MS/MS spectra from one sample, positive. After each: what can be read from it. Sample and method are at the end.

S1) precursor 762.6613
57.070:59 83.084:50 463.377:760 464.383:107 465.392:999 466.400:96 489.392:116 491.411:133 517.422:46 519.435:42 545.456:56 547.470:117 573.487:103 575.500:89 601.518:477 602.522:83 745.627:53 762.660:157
triacylglycerol; TG 44:3; C47H84O6; [M+NH4]+.

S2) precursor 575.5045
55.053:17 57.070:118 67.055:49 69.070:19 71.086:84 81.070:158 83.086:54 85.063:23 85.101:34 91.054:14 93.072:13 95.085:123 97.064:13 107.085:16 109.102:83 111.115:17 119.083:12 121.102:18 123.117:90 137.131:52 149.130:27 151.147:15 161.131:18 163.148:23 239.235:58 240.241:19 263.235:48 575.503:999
Fragment formulas: 123.117 C9H15+, 95.085 C7H11+, 81.070 C6H9+, 57.070 C4H9+. The ion is C37H67O4+.

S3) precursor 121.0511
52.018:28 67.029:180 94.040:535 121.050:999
Level 2: Purine | C5H4N4 | [M+H]+ | c1ncc2nc[nH]c2n1.

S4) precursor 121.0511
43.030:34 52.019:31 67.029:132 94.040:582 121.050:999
Neutral formula C5H4N4 ([M+H]+); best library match Purine, SMILES c1ncc2nc[nH]c2n1. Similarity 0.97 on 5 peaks.

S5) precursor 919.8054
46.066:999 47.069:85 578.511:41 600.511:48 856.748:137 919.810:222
No annotation.

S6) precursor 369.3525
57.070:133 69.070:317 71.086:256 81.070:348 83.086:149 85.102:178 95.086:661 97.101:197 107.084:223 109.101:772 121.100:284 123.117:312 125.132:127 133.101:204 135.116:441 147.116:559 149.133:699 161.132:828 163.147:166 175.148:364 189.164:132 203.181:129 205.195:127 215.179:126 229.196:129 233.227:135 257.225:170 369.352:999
Fragments: 161.132 C12H17+, 109.101 C8H13+. The ion is C27H45+. Likely class: Steroids and steroid derivatives.

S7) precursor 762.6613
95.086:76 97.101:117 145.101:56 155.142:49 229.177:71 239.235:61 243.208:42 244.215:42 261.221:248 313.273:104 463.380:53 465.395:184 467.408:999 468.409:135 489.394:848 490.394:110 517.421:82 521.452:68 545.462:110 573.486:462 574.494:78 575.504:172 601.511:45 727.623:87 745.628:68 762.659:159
[M+NH4]+ of TG 44:3, C47H84O6 (rule-based lipid annotation).

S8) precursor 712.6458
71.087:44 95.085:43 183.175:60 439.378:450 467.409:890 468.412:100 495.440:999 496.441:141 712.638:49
Fragments: 495.440 C31H59O4+, 467.409 C29H55O4+. Lipid: TG 40:0 (C43H82O6, [M+NH4]+).

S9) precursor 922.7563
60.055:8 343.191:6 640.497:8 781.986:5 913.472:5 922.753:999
No confident match or formula.

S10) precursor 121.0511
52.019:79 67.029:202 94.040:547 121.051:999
Peaks explained: 94.040 C4H4N3+, 67.029 C3H3N2+, 52.019 C3H2N+. Neutral formula C5H4N4 ([M+H]+); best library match Purine, SMILES c1ncc2nc[nH]c2n1.

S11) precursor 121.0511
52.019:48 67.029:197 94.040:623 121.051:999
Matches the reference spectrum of Purine. Formula C5H4N4, ion [M+H]+, structure c1ncc2nc[nH]c2n1.

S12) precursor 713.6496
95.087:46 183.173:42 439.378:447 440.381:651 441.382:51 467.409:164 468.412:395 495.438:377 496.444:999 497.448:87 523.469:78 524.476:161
No confident match or formula.

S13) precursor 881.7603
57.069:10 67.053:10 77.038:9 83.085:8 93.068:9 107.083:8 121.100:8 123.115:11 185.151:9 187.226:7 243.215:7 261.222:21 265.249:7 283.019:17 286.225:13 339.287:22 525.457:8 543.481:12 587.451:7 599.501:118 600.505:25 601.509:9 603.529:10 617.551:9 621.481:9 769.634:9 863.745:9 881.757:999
Best ion formula, uncertain: C57H101O6+.

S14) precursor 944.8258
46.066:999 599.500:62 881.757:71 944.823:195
No annotation.

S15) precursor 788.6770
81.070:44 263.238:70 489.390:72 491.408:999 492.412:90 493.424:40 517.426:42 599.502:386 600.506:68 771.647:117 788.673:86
Main product ions: 771.647 C49H87O6+, 599.502 C39H67O4+, 517.426 C33H57O4+, 493.424 C31H57O4+, 491.408 C31H55O4+, 81.070 C6H9+. triacylglycerol; TG 46:4; C49H86O6; [M+NH4]+.

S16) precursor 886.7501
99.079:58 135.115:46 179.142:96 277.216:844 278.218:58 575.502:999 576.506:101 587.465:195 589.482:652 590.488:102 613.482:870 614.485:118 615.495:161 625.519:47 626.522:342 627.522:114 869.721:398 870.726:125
Best ion formula, uncertain: C55H100NO7+.

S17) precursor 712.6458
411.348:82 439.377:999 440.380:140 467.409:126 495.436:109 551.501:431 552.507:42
Level 3: TG 40:0 | C43H82O6 | [M+NH4]+.

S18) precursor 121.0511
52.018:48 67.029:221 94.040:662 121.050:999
Assigned ions: 94.040 C4H4N3+, 67.029 C3H3N2+, 52.018 C3H2N+. Level 2: Purine | C5H4N4 | [M+H]+ | c1ncc2nc[nH]c2n1.

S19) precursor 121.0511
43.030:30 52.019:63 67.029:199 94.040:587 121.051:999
Putatively Purine (C5H4N4, [M+H]+): c1ncc2nc[nH]c2n1. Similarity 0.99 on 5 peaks.

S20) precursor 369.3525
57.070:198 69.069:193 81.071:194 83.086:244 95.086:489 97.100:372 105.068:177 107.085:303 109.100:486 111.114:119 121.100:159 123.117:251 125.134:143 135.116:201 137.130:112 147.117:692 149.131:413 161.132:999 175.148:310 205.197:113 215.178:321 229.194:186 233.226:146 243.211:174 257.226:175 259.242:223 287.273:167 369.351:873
The ion is C27H45+.

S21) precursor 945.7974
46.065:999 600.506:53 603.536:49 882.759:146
No confident match or formula.

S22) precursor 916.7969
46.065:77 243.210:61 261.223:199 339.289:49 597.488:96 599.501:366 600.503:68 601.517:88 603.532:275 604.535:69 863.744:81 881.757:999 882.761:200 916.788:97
The ion is C57H106NO7+.

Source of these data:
Sample origin: Homo sapiens
Instrument: 6545 Q-TOF LC/MS
Study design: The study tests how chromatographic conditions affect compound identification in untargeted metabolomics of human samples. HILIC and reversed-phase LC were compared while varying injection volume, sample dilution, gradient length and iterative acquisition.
Dose: 20 uL injection
Data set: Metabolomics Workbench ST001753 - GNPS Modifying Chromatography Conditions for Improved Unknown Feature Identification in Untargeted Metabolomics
